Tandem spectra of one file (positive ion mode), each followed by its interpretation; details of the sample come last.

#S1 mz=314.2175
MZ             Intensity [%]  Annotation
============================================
87.0441        4
89.0597        100            C4H9O2+
103.0753       5              C5H11O2+
133.0858       65             C6H13O3+
147.1015       8              C7H15O3+
151.0965       3
177.1121       14
191.1276       7
195.1225       10             C8H19O5+
297.1907       27             C13H29O7+ (NH3 lost)
Call: C13H32NO7+; most likely C13H28O7 as [M+NH4]+. No structure assigned. Class: Organooxygen compounds. Eluted at 3.5 min.
Structure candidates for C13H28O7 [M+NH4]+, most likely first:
hexaethylene glycol monomethyl ether, COCCOCCOCCOCCOCCOCCO (0.30)
OCCCOCCOCCOCCOCCOCCO (0.25)
CC(O)COCCOCCOCCOCCOCCO (0.07)
none of these (0.38)

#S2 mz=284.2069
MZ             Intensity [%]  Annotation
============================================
87.0441        4              C4H7O2+
89.0597        100            C4H9O2+
101.0597       4              C5H9O2+
103.0753       31             C5H11O2+
133.0858       33             C6H13O3+
147.1015       28             C7H15O3+
151.0965       9              C6H15O4+
165.1122       4
191.1276       7              C9H19O4+ (C3H11NO2 lost)
267.1801       34             C12H27O6+ (NH3 lost)
Call: C12H30NO6+; most likely C12H26O6 as [M+NH4]+. No structure assigned. Class: Organooxygen compounds. Eluted at 3.7 min.
Structure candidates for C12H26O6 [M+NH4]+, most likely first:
CC(CO)OCC(C)OCCOCCOCCO (in silico) (0.05)
CC(O)COC(C)COCCOCCOCCO (in silico) (0.05)
COCCOCCOCCOCCOC(C)CO (0.03)
none of these (0.87)

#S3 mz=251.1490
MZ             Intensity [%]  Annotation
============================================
89.0597        17             C4H9O2+
101.0597       100            C5H9O2+
113.0596       13             C6H9O2+
133.0858       14             C6H13O3+
219.1228       8              C10H19O5+ (CH4O lost)
233.1650       10
Call: C11H23O6+; most likely C11H22O6 as [M+H]+. No structure assigned. Class: Organooxygen compounds. Eluted at 4.1 min.

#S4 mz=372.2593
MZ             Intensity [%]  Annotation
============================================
89.0598        100            C4H9O2+
133.0859       97             C6H13O3+
177.1122       29             C8H17O4+
239.1488       6              C10H23O6+
283.1748       6              C12H27O7+ (C4H11NO lost)
319.1178       6
327.2014       80             C14H31O8+ (C2H7N lost)
337.0917       5
337.1285       11
355.1398       5
Call: C16H38NO8+; most likely C16H34O8 as [M+NH4]+. No structure assigned. Class: Organooxygen compounds. Eluted at 3.3 min.
Structure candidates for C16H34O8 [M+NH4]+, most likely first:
CCOCCOCCOCCOCCOCCOCCOCCO (0.20)
none of these (0.80)

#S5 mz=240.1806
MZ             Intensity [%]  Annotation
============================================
89.0597        3
103.0753       100            C5H11O2+ (*CCOCCOC)
147.1014       18             C7H15O3+ (*CCOCCOCCOC)
223.1539       14             C10H23O5+ (NH3 lost)
Call: Best structure, with high confidence: Tetraglyme, COCCOCCOCCOCCOC (C10H22O5, [M+NH4]+). Class: Organooxygen compounds. Eluted at 3.8 min.
Structure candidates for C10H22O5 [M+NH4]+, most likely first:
Tetraglyme, COCCOCCOCCOCCOC (0.97)
none of these (0.03)

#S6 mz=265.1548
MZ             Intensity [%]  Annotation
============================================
176.1071       4              C11H14NO+ (C3H7NO2 lost)
179.1178       3              C10H15N2O+ (C4H6O2 lost)
204.1021       3              C12H14NO2+ (C2H7NO lost)
219.1152       6
220.0967       4              C12H14NO3+ (C2H7N lost)
229.1338       29             C14H17N2O+ (2 H2O lost)
247.1079       23
247.1442       26             C14H19N2O2+ (H2O lost)
248.0907       4
265.1552       100            precursor
Call: The ion is C14H21N2O3+. Eluted at 3.3 min.

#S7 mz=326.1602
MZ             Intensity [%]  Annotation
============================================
85.0649        8              C5H9O+
88.0394        34             C3H6NO2+
174.0912       7              C11H12NO+
175.0754       10             C11H11O2+
202.0861       6
206.1176       9              C12H16NO2+
207.1015       13             C12H15O3+
252.1228       7              C13H18NO4+ (C3H6O2 lost)
266.1386       22             C14H20NO4+ (C2H4O2 lost)
326.1600       100            precursor
Call: The ion is C16H24NO6+. Eluted at 3.7 min.

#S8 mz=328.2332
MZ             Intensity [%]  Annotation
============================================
87.0442        5              C4H7O2+
89.0598        100            C4H9O2+
101.0597       7              C5H9O2+
103.0753       38             C5H11O2+
133.0859       37             C6H13O3+
147.1015       38             C7H15O3+
191.1276       12
195.1225       6              C8H19O5+
209.1381       5              C9H21O5+
311.2064       29             C14H31O7+ (NH3 lost)
Call: C14H34NO7+; most likely C14H30O7 as [M+NH4]+. No structure assigned. Class: Organooxygen compounds. Eluted at 4.0 min.
Structure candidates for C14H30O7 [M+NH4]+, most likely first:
OCCCOCCOCCOCCOCCOCCCO (0.10)
OCCCOCCCOCCOCCOCCOCCO (in silico) (0.05)
CC(O)COC(C)COCCOCCOCCOCCO (in silico) (0.04)
none of these (0.81)

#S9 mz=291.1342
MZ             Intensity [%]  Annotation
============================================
124.0757       37             C7H10NO+
228.1022       5              C14H14NO2+ (CH5NO2 lost)
230.1202       5
245.1287       87             C14H17N2O2+ (CH2O2 lost)
246.1124       8              C14H16NO3+ (CH3NO lost)
247.1441       6              C14H19N2O2+ (CO2 lost)
259.1441       5
273.1235       33             C15H17N2O3+ (H2O lost)
274.1075       15             C15H16NO4+ (NH3 lost)
291.1341       100            precursor
Call: The ion is C15H19N2O4+. Eluted at 4.0 min.

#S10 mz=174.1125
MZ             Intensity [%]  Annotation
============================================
79.0544        11             C6H7+ (C2H9NO3 lost)
96.0808        18             C6H10N+ (C2H6O3 lost)
97.0648        19             C6H9O+ (C2H7NO2 lost)
111.0804       49             C7H11O+ (CH5NO2 lost)
114.0913       37             C6H12NO+ (C2H4O2 lost)
124.0757       17             C7H10NO+ (CH6O2 lost)
125.0597       100            C7H9O2+ (CH7NO lost)
129.0909       16             C7H13O2+ (CH3NO lost)
142.0862       89             C7H12NO2+ (CH4O lost)
143.0702       88             C7H11O3+ (CH5N lost)
Call: C8H16NO3+; most likely C8H15NO3 as [M+H]+. No structure assigned. Eluted at 3.6 min.

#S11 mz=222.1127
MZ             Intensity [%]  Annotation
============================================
120.0807       6              C8H10N+
161.0836       4
162.0912       9              C10H12NO+ (C2H4O2 lost)
166.0860       5              C9H12NO2+ (C3H4O lost)
176.1065       15             C11H14NO+ (CH2O2 lost)
176.1426       5
190.0860       14             C11H12NO2+ (CH4O lost)
204.1019       83             C12H14NO2+ (H2O lost)
204.1385       15
222.1125       100            precursor
Call: The ion is C12H16NO3+. Eluted at 3.3 min.

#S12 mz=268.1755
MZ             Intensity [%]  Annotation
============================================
89.0597        14             C4H9O2+
101.0597       100            C5H9O2+
113.0596       8              C6H9O2+
133.0858       16             C6H13O3+
219.1227       19             C10H19O5+ (CH7NO lost)
251.1492       3
Call: The ion is C11H26NO6+. Eluted at 4.1 min.

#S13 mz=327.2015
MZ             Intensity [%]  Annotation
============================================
89.0598        100            C4H9O2+
133.0859       56             C6H13O3+
177.1122       10             C8H17O4+
327.2017       8              precursor
Call: The ion is C14H31O8+. Class: Organooxygen compounds. Eluted at 3.3 min.

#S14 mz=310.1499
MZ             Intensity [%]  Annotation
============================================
75.0443        4
127.0389       4              C6H7O3+
139.0389       100            C7H7O3+
151.0389       8              C8H7O3+
179.0338       5              C9H7O4+
183.0652       14             C9H11O4+
211.0601       6              C10H11O5+ (C2H13NO3 lost)
243.0863       27             C11H15O6+ (CH9NO2 lost)
Call: C12H24NO8+; most likely C12H20O8 as [M+NH4]+. No structure assigned. Eluted at 4.0 min.

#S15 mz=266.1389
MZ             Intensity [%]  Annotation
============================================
111.0441       4
139.0389       22             C7H7O3+
188.1069       4
199.0600       12
216.1021       6              C13H14NO2+ (CH6O2 lost)
234.1125       5              C13H16NO3+ (CH4O lost)
248.1281       100            C14H18NO3+ (H2O lost)
252.0866       4
266.1385       19             precursor
Call: The ion is C14H20NO4+. Eluted at 3.5 min.

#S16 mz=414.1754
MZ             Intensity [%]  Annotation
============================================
113.0233       62             C5H5O3+
155.0337       40             C7H7O4+
239.0548       100            C11H11O6+
315.1225       36             C18H19O5+ (CH9NO4 lost)
333.1331       46             C18H21O6+ (CH7NO3 lost)
361.1282       59             C19H21O7+ (2 H2O + NH3 lost)
379.1003       33
379.1393       86             C19H23O8+ (H2O + NH3 lost)
397.1520       46
414.1719       44             precursor
Call: C19H28NO9+; most likely C19H24O9 as [M+NH4]+. No structure assigned. Eluted at 4.2 min.

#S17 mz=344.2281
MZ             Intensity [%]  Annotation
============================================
89.0597        100            C4H9O2+ (*CCOCCO)
133.0858       69             C6H13O3+ (*CCOCCOCCO)
177.1120       17             C8H17O4+ (*CCOCCOCCOCCO)
283.1749       3
327.2012       32             C14H31O8+ (NH3 lost)
Call: Best structure, with high confidence: heptaethylene glycol, OCCOCCOCCOCCOCCOCCOCCO (C14H30O8, [M+NH4]+). Class: Organooxygen compounds. Eluted at 3.3 min.
Structure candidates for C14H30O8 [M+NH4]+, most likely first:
heptaethylene glycol, OCCOCCOCCOCCOCCOCCOCCO (0.96)
none of these (0.04)

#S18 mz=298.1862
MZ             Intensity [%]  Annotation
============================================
89.0598        24             C4H9O2+
117.0546       100            C5H9O3+
131.0703       20             C6H11O3+
133.0859       11             C6H13O3+
147.1017       4              C7H15O3+
161.0810       7              C7H13O4+
281.1610       10
Call: C12H28NO7+; most likely C12H24O7 as [M+NH4]+. No structure assigned. Eluted at 4.0 min.
Structure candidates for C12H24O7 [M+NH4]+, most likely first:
COCCOCCOCCOCCOCC(=O)OC (0.14)
COC(=O)CCOCCOCCOCCOCCO (0.04)
none of these (0.82)

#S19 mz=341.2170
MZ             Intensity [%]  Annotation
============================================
89.0598        100            C4H9O2+
133.0859       62             C6H13O3+
177.1125       10             C8H17O4+
277.1102       9
295.1246       8
309.1066       7
309.1449       7
323.1209       13
324.1467       9
341.2144       35             precursor
Call: C15H33O8+; most likely C15H32O8 as [M+H]+. No structure assigned. Eluted at 3.8 min.
Structure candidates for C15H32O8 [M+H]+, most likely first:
COCCOCCOCCOCCOCCOCCOCCO (0.33)
OCCCOCCOCCOCCOCCOCCOCCO (0.04)
none of these (0.63)

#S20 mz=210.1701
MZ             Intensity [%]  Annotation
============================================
99.0805        7              C6H11O+
100.0758       5
111.0441       3
117.0910       100            C6H13O2+ (C3H11NO2 lost)
150.0914       6
166.0499       5
175.1329       7              C9H19O3+ (H2O + NH3 lost)
178.0863       18
178.1221       4
193.1434       40             C9H21O4+ (NH3 lost)
Call: C9H24NO4+; most likely C9H20O4 as [M+NH4]+. No structure assigned. Class: Organooxygen compounds. Eluted at 3.5 min.
Structure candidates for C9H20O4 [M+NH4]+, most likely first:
1-[2-(2-hydroxypropoxy)propoxy]propan-2-ol, CC(O)COCC(C)OCC(C)O (0.12)
3-[3-(3-hydroxypropoxy)propoxy]propan-1-ol, OCCCOCCCOCCCO (0.08)
none of these (0.80)

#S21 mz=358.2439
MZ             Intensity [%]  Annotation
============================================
87.0441        6              C4H7O2+
89.0598        100            C4H9O2+
133.0859       80             C6H13O3+
147.1015       6              C7H15O3+
177.1121       18             C8H17O4+
191.1275       5              C9H19O4+
195.1227       4
239.1487       3
323.1129       4
341.2170       22             C15H33O8+ (NH3 lost)
Call: C15H36NO8+; most likely C15H32O8 as [M+NH4]+. No structure assigned. Class: Organooxygen compounds. Eluted at 3.8 min.
Structure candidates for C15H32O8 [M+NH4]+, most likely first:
COCCOCCOCCOCCOCCOCCOCCO (0.30)
OCCCOCCOCCOCCOCCOCCOCCO (0.19)
CC(O)COCCOCCOCCOCCOCCOCCO (0.17)
CC(CO)OCCOCCOCCOCCOCCOCCO (in silico) (0.03)
none of these (0.31)

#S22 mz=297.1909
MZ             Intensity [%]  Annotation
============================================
87.0442        7              C4H7O2+
89.0598        100            C4H9O2+
133.0859       57             C6H13O3+
139.0754       4
177.1123       5              C8H17O4+
180.1020       4
231.1378       4
239.1493       6              C10H23O6+ (C3H6O lost)
279.1351       6
280.1179       5
Call: The ion is C13H29O7+. Class: Organooxygen compounds. Eluted at 3.5 min.

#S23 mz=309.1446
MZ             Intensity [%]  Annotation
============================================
147.1166       11             C11H15+
218.1175       32             C13H16NO2+ (C2H5NO3 lost)
246.1125       50             C14H16NO3+ (CH5NO2 lost)
249.1228       12             C13H17N2O3+ (C2H4O2 lost)
274.1078       11             C15H16NO4+ (H2O + NH3 lost)
277.1188       25             C14H17N2O4+ (CH4O lost)
291.1322       28
291.1710       14
292.1175       46             C15H18NO5+ (NH3 lost)
309.1447       100            precursor
Call: The ion is C15H21N2O5+. Eluted at 3.9 min.

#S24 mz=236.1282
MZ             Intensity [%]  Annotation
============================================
91.0542        3              C7H7+
101.0597       3              C5H9O2+
176.1069       6              C11H14NO+ (C2H4O2 lost)
190.1223       4              C12H16NO+ (CH2O2 lost)
194.0808       5              C10H12NO3+ (C3H6 lost)
204.1019       7              C12H14NO2+ (CH4O lost)
218.0819       4
218.1177       7              C13H16NO2+ (H2O lost)
218.1365       4
236.1281       100            precursor
Call: The ion is C13H18NO3+. Eluted at 3.6 min.

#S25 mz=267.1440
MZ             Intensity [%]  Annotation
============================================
87.0441        4
89.0598        21             C4H9O2+
117.0546       100            C5H9O3+
133.0858       13             C6H13O3+
161.0810       3
231.1492       7
249.1596       4
267.1404       3
Call: C11H23O7+; most likely C11H22O7 as [M+H]+. No structure assigned. Class: Carboxylic acids and derivatives. Eluted at 3.4 min.
Structure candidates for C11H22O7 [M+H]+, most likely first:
COC(=O)COCCOCCOCCOCCO (0.37)
none of these (0.63)

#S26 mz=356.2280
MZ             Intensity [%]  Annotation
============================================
89.0598        25             C4H9O2+
117.0546       100            C5H9O3+
133.0860       23             C6H13O3+
161.0808       13             C7H13O4+
311.1703       42             C13H27O8+ (C2H7N lost)
321.1341       15
338.1229       10
339.1086       10
339.1470       10
356.2274       22             precursor
Call: C15H34NO8+; most likely C15H30O8 as [M+NH4]+. No structure assigned. Eluted at 3.8 min.

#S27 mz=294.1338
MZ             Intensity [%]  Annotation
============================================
160.0754       5              C10H10NO+
174.0912       6              C11H12NO+
188.0705       3
189.0783       4
202.0861       10             C12H12NO2+ (C3H8O3 lost)
230.0811       5              C13H12NO3+ (C2H8O2 lost)
234.1123       7              C13H16NO3+ (C2H4O2 lost)
262.1074       100            C14H16NO4+ (CH4O lost)
276.1230       6              C15H18NO4+ (H2O lost)
294.1336       40             precursor
Call: C15H20NO5+; most likely C15H19NO5 as [M+H]+. No structure assigned. Eluted at 3.9 min.

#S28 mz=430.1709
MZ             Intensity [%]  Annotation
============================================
89.0597        100            C4H9O2+
133.0858       77             C6H13O3+
177.1123       24             C8H17O4+
331.1173       22             C18H19O6+ (CH9NO4 lost)
349.1283       36             C18H21O7+ (CH7NO3 lost)
367.1391       21             C18H23O8+ (CH5NO2 lost)
377.1227       34             C19H21O8+ (2 H2O + NH3 lost)
385.2420       22
395.1320       45
413.1440       22             C19H25O10+ (NH3 lost)
Call: C19H28NO10+; most likely C19H24O10 as [M+NH4]+. No structure assigned. Eluted at 4.1 min.

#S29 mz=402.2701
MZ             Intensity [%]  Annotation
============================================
87.0441        8              C4H7O2+
89.0598        100            C4H9O2+
103.0753       4              C5H11O2+
133.0859       61             C6H13O3+
147.1015       6              C7H15O3+
177.1122       14             C8H17O4+
239.1489       5              C10H23O6+
283.1751       6              C12H27O7+
385.2430       11             C17H37O9+ (NH3 lost)
Call: C17H40NO9+; most likely C17H36O9 as [M+NH4]+. No structure assigned. Class: Organooxygen compounds. Eluted at 4.0 min.

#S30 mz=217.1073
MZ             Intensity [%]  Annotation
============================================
83.0493        25             C5H7O+
97.0648        10             C6H9O+
101.0597       10             C5H9O2+
111.0441       100            C6H7O2+
115.0753       27             C6H11O2+
123.0804       6              C8H11O+ (C2H6O4 lost)
129.0546       48             C6H9O3+ (C4H8O2 lost)
143.0702       17             C7H11O3+ (C3H6O2 lost)
161.0809       11             C7H13O4+ (C3H4O lost)
217.1069       26             precursor
Call: The ion is C10H17O5+. Eluted at 3.9 min.

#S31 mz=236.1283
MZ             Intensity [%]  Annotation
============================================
147.0679       4
176.1068       14             C11H14NO+ (C2H4O2 lost)
189.9998       3
204.1020       100            C12H14NO2+ (CH4O lost)
218.0812       4
218.1170       4              C13H16NO2+ (H2O lost)
236.1288       46             precursor
Call: C13H18NO3+; most likely C13H17NO3 as [M+H]+. No structure assigned. Eluted at 4.0 min.

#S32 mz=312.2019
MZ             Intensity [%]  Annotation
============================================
89.0597        18             C4H9O2+
117.0546       100            C5H9O3+
133.0859       23             C6H13O3+
161.0810       10             C7H13O4+
161.0963       10             C11H13O+
220.1328       8
248.1279       12
266.1387       35
267.1439       65             C11H23O7+ (C2H7N lost)
294.1347       12
Call: C13H30NO7+; most likely C13H26O7 as [M+NH4]+. No structure assigned. Eluted at 3.4 min.
Structure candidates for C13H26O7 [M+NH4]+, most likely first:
CCOCCOCCOCCOCCOCC(=O)OC (0.11)
none of these (0.89)

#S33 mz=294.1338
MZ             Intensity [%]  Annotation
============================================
138.1277       15             C9H16N+
216.1013       3
230.1176       19             C14H16NO2+ (CH2O2 + H2O lost)
248.1277       11             C14H18NO3+ (CH2O2 lost)
258.1116       4
262.1026       3
276.1225       100            C15H18NO4+ (H2O lost)
276.1953       3
294.1332       69             precursor
Call: The ion is C15H20NO5+. Eluted at 3.6 min.

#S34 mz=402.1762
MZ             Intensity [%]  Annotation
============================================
289.1069       43             C16H17O5+
303.1226       48             C17H19O5+ (CH9NO4 lost)
307.1175       32             C16H19O6+ (C2H9NO3 lost)
321.1328       52             C17H21O6+ (CH7NO3 lost)
339.1444       33             C17H23O7+ (CH5NO2 lost)
349.1283       72             C18H21O7+ (2 H2O + NH3 lost)
367.1009       42
367.1390       100            C18H23O8+ (H2O + NH3 lost)
385.1516       39
402.1766       51             precursor
Call: C18H28NO9+; most likely C18H24O9 as [M+NH4]+. No structure assigned. Eluted at 4.1 min.

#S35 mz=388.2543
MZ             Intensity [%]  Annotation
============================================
87.0441        4              C4H7O2+
89.0597        100            C4H9O2+ (*CCOCCO)
133.0858       68             C6H13O3+ (*CCOCCOCCO)
177.1120       20             C8H17O4+ (*CCOCCOCCOCCO)
221.1383       3
283.1747       3
371.2274       24             C16H35O9+ (NH3 lost)
Call: Best structure, with high confidence: Octaethylene glycol, OCCOCCOCCOCCOCCOCCOCCOCCO (C16H34O9, [M+NH4]+). Class: Organooxygen compounds. Eluted at 3.6 min.
Structure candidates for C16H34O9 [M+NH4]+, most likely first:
Octaethylene glycol, OCCOCCOCCOCCOCCOCCOCCOCCO (0.91)
none of these (0.09)

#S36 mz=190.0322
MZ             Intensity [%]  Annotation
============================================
109.0106       20             C6H5S+ (C4H3NO lost)
109.1012       7
126.0265       6
129.0910       25
135.0262       9              C8H7S+ (C2HNO lost)
137.0056       100            C7H5OS+ (C3H3N lost)
155.1067       11
162.0371       29             C9H8NS+ (CO lost)
172.0213       8              C10H6NS+ (H2O lost)
190.0318       40             precursor
Call: The ion is C10H8NOS+. Eluted at 3.8 min.
Structure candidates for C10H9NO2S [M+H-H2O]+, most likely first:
2-(2-cyanoethylsulfanyl)benzoic acid, N#CCCSc1ccccc1C(=O)O (0.09)
2-(1-cyanoethylsulfanyl)benzoic acid, CC(C#N)Sc1ccccc1C(=O)O (0.03)
none of these (0.88)

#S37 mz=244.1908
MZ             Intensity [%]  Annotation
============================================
95.0855        1
194.1539       10             C12H20NO+ (CH6O2 lost)
226.1802       47             C13H24NO2+ (H2O lost)
244.1907       100            precursor
Call: C13H26NO3+; most likely C13H25NO3 as [M+H]+. No structure assigned. Eluted at 3.8 min.
Structure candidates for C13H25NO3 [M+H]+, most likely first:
COC(=O)CCCCCC1CCC(O)C(C)N1 (in silico) (0.10)
none of these (0.90)

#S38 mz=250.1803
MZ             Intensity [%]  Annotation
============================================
91.0542        50             C7H7+
158.1176       23             C8H16NO2+ (C7H8 lost)
232.1330       3
250.1803       100            precursor
Call: C15H24NO2+; most likely C15H24NO2 as [M]+. No structure assigned. Eluted at 3.7 min.
Structure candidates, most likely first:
C[N+](C)(CCCCCC(=O)O)Cc1ccccc1 as [M]+ (in silico) (0.21)
8-(benzylamino)octanoic acid, O=C(O)CCCCCCCNCc1ccccc1 as [M+H]+ (0.03)
none of these (0.76)

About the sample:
Source given for the study: environmental samples
Mass spectrometer: Q Exactive
Preparation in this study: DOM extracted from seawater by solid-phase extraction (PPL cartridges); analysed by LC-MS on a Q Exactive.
This injection: setting: coral reef; extract: solid-phase extraction (PPL); material: coral reef seawater dissolved organic matter; method: Q Exactive LC-MS
Title: DOM - Curacao Coral Reef
Repository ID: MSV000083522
